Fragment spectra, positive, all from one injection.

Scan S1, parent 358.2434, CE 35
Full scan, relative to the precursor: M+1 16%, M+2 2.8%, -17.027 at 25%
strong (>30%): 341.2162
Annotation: Ion formula C15H36NO8+; adduct and structure open. Another ion of the same compound would help confirm this. Estimated probability 0.97. RT = 41.8 min.
Annotated peaks: 341.2162 C15H33O8+ (loss of NH3)

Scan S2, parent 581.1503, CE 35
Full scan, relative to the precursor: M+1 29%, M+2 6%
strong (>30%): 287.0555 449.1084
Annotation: Ion formula C26H29O15+; adduct and structure open. Estimated probability 0.99. RT = 44.7 min.
Annotated peaks: 449.1084 C21H21O11+; 287.0555 C15H11O6+

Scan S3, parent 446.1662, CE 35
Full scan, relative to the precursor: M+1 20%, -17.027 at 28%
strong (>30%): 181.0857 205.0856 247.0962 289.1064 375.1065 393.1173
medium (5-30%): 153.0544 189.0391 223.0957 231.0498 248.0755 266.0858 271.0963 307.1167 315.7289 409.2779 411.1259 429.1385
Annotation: Likely formula C19H24O11 ([M+NH4]+, ion C19H28NO11+). Estimated probability 0.98. RT = 49.5 min.
Annotated peaks: 429.1385 C19H25O11+ (loss of NH3); 393.1173 C19H21O9+ (loss of 2 H2O + NH3); 375.1065 C19H19O8+ (loss of H9NO3); 307.1167 C16H19O6+; 289.1064 C16H17O5+; 271.0963 C16H15O4+; 248.0755 C9H14NO7+; 247.0962 C14H15O4+; 231.0498 C9H11O7+; 223.0957 C12H15O4+; 205.0856 C12H13O3+; 189.0391 C7H9O6+; 181.0857 C10H13O3+; 153.0544 C8H9O3+

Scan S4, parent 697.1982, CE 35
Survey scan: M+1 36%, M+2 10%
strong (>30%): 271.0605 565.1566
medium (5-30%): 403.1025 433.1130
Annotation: Likely formula C31H36O18 ([M+H]+, ion C31H37O18+). Estimated probability 0.96. RT = 44.1 min.
Annotated peaks: 565.1566 C26H29O14+; 433.1130 C21H21O10+; 403.1025 C20H19O9+; 271.0605 C15H11O5+

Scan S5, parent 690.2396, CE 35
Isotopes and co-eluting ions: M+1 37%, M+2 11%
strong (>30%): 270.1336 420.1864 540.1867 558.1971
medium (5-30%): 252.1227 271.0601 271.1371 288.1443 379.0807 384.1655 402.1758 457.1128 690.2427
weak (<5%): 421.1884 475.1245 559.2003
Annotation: Likely formula C33H39NO15 ([M+H]+, ion C33H40NO15+). Estimated probability 0.97. RT = 43.5 min.
Annotated peaks: 690.2427 C33H40NO15+ precursor; 558.1971 C28H32NO11+; 540.1867 C28H30NO10+; 475.1245 C23H23O11+; 457.1128 C23H21O10+; 420.1864 C18H30NO10+; 402.1758 C18H28NO9+; 384.1655 C18H26NO8+; 379.0807 C21H15O7+; 288.1443 C13H22NO6+; 271.0601 C15H11O5+; 270.1336 C13H20NO5+; 252.1227 C13H18NO4+

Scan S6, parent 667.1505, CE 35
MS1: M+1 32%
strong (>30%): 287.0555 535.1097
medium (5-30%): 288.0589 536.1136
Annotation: Ion formula C29H31O18+; adduct and structure open. Estimated probability 0.99. RT = 47.0 min.
Annotated peaks: 535.1097 C24H23O14+; 287.0555 C15H11O6+

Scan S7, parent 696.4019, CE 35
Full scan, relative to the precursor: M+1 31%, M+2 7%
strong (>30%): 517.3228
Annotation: Best formula C29H58O17 as [M+NH4]+; not identified further. RT = 42.1 min.
Annotated peaks: 517.3228 C23H49O12+

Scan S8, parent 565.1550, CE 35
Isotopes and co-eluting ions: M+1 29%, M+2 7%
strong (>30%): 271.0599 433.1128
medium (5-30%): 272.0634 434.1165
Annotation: Ion formula C26H29O14+; adduct and structure open. Estimated probability 1.00. RT = 45.9 min.
Annotated peaks: 433.1128 C21H21O10+; 271.0599 C15H11O5+

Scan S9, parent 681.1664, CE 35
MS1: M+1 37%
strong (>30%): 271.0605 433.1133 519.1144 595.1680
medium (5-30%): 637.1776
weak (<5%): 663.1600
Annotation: Likely formula C30H32O18 ([M+H]+, ion C30H33O18+). Estimated probability 0.99. RT = 42.2 min.
Annotated peaks: 637.1776 C29H33O16+ (loss of CO2); 595.1680 C27H31O15+ (loss of C3H2O3); 519.1144 C24H23O13+; 433.1133 C21H21O10+; 271.0605 C15H11O5+
Structure candidates for C30H32O18 [M+H]+, most likely first: O=C(O)CC(=O)OCC1OC(Oc2cc(O)c3c(=O)cc(-c4ccc(OC5OC(CO)C(O)C(O)C5O)cc4)oc3c2)C(O)C(O)C1O (in silico), p=0.16; O=C(O)CC(=O)OCC1OC(Oc2ccc(-c3cc(=O)c4c(O)cc(OC5OC(CO)C(O)C(O)C5O)cc4o3)cc2)C(O)C(O)C1O, p=0.13; something else, p=0.71

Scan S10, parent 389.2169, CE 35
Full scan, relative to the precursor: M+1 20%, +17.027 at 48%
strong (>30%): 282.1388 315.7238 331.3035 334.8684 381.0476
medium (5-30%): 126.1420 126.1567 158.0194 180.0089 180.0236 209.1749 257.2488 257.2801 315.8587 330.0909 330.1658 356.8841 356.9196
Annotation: Unassigned. RT = 40.4 min

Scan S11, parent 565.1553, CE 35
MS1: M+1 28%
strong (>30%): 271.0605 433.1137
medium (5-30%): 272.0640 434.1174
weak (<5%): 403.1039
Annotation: Ion formula C26H29O14+; adduct and structure open. Estimated probability 1.00. RT = 47.0 min.
Annotated peaks: 433.1137 C21H21O10+; 403.1039 C20H19O9+; 271.0605 C15H11O5+

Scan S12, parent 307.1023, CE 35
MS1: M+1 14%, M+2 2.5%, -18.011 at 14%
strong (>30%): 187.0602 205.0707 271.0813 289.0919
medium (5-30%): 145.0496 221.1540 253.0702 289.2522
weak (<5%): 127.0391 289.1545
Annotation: Ion formula C12H19O9+; adduct and structure open. Estimated probability 0.97. RT = 46.1 min.
Annotated peaks: 289.0919 C12H17O8+ (loss of H2O); 271.0813 C12H15O7+ (loss of 2 H2O); 253.0702 C12H13O6+ (loss of 3 H2O); 205.0707 C8H13O6+; 187.0602 C8H11O5+; 145.0496 C6H9O4+; 127.0391 C6H7O3+

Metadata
Listed for the study as a whole: Petroselinum crispum, blank sample
MS platform: LTQ-FT (Thermo Fisher Scientific)
This injection: organism: Petroselinum crispum; tissue: shoot; treatment: greenhouse grown, 34S labeled; cultivar: Paramount
Dataset: LC-MS analysis of parsley
Repository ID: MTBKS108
